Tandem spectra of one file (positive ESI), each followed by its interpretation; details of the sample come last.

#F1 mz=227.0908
Peak: 103.0538, Intensity: 2 "C8H7+"
Peak: 105.0697, Intensity: 2 "C8H9+"
Peak: 107.0488, Intensity: 2 "C7H7O+"
Peak: 109.0645, Intensity: 2 "C7H9O+"
Peak: 121.0644, Intensity: 2 "C8H9O+"
Peak: 123.0437, Intensity: 2 "C7H7O2+"
Peak: 127.0386, Intensity: 2 "C6H7O3+"
Peak: 131.0488, Intensity: 2 "C9H7O+ (C2H8O4 lost)"
Peak: 135.0437, Intensity: 2 "C8H7O2+ (C3H8O3 lost)"
Peak: 135.0800, Intensity: 6 "C9H11O+ (C2H4O4 lost)"
Peak: 140.0464, Intensity: 8 "C7H8O3+•"
Peak: 141.0543, Intensity: 6 "C7H9O3+ (C4H6O2 lost)"
Peak: 149.0592, Intensity: 3 "C9H9O2+ (C2H6O3 lost)"
Peak: 150.0672, Intensity: 2
Peak: 151.0739, Intensity: 8
Peak: 153.0542, Intensity: 3 "C8H9O3+ (C3H6O2 lost)"
Peak: 155.0333, Intensity: 5 "C7H7O4+ (C4H8O lost)"
Peak: 163.0748, Intensity: 6 "C10H11O2+ (CH2O2 + H2O lost)"
Peak: 163.9397, Intensity: 2
Peak: 165.0886, Intensity: 6
Peak: 167.0697, Intensity: 10 "C9H11O3+ (C2H4O2 lost)"
Peak: 169.0489, Intensity: 4 "C8H9O4+ (C3H6O lost)"
Peak: 170.0568, Intensity: 9 "C8H10O4+•"
Peak: 177.0540, Intensity: 5 "C10H9O3+ (CH6O2 lost)"
Peak: 181.0853, Intensity: 3 "C10H13O3+ (CH2O2 lost)"
Peak: 191.0695, Intensity: 2 "C11H11O3+ (2 H2O lost)"
Peak: 209.0801, Intensity: 27 "C11H13O4+ (H2O lost)"
Peak: 227.0906, Intensity: 100 "C11H15O5+ (precursor)"
Which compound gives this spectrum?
Likely formula C11H14O5 ([M+H]+, ion C11H15O5+). tR 1.9 min.

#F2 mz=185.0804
Peak: 57.0700, Intensity: 5 "C4H9+"
Peak: 67.0541, Intensity: 3 "C5H7+"
Peak: 79.0540, Intensity: 2 "C6H7+"
Peak: 81.0697, Intensity: 8 "C6H9+"
Peak: 83.0489, Intensity: 5 "C5H7O+"
Peak: 84.9595, Intensity: 7
Peak: 85.0282, Intensity: 4 "C4H5O2+"
Peak: 93.0696, Intensity: 3 "C7H9+ (C2H4O4 lost)"
Peak: 97.0645, Intensity: 3 "C6H9O+ (C3H4O3 lost)"
Peak: 102.0547, Intensity: 4
Peak: 102.0911, Intensity: 4
Peak: 102.9700, Intensity: 2
Peak: 107.0488, Intensity: 3 "C7H7O+ (C2H6O3 lost)"
Peak: 111.0437, Intensity: 2 "C6H7O2+ (C3H6O2 lost)"
Peak: 121.0645, Intensity: 2 "C8H9O+ (CH2O2 + H2O lost)"
Peak: 121.1009, Intensity: 7
Peak: 123.1165, Intensity: 2
Peak: 125.0594, Intensity: 12 "C7H9O2+ (C2H4O2 lost)"
Peak: 135.0437, Intensity: 2 "C8H7O2+ (CH6O2 lost)"
Peak: 139.0750, Intensity: 12 "C8H11O2+ (CH2O2 lost)"
Peak: 140.0784, Intensity: 2
Peak: 141.0542, Intensity: 3 "C7H9O3+ (C2H4O lost)"
Peak: 149.0956, Intensity: 2
Peak: 153.0542, Intensity: 5 "C8H9O3+ (CH4O lost)"
Peak: 166.0856, Intensity: 3
Peak: 167.0698, Intensity: 15 "C9H11O3+ (H2O lost)"
Peak: 167.1060, Intensity: 5
Peak: 185.0804, Intensity: 100 "C9H13O4+ (precursor)"
Which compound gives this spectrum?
Composition C9H13O4+; not identified further. tR 1.9 min.

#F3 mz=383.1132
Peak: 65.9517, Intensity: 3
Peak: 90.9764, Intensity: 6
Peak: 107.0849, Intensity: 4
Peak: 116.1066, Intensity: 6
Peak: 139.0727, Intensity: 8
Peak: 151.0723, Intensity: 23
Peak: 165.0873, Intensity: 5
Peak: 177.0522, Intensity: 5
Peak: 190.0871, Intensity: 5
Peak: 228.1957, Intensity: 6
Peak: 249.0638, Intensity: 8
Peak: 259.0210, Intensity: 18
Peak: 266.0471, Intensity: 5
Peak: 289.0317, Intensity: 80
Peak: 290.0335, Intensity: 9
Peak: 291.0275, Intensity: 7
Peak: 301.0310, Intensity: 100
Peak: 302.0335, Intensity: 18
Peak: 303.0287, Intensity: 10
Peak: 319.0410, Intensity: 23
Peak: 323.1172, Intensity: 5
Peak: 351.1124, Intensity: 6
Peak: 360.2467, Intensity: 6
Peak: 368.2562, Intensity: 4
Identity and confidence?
Not annotated. tR 1.9 min.

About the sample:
Species: Alternaria
MS platform: Q Exactive
Study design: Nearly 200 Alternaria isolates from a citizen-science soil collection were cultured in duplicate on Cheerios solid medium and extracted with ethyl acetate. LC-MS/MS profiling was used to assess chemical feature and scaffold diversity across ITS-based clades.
Sample: time: 3 weeks; material: fungal culture extract; method: C18 reverse phase, positive ESI, Q Exactive; extract: ethyl acetate
Title: Chemical and Genetic Fungal Diversity
Tags: LCMS, ALTERNARIA
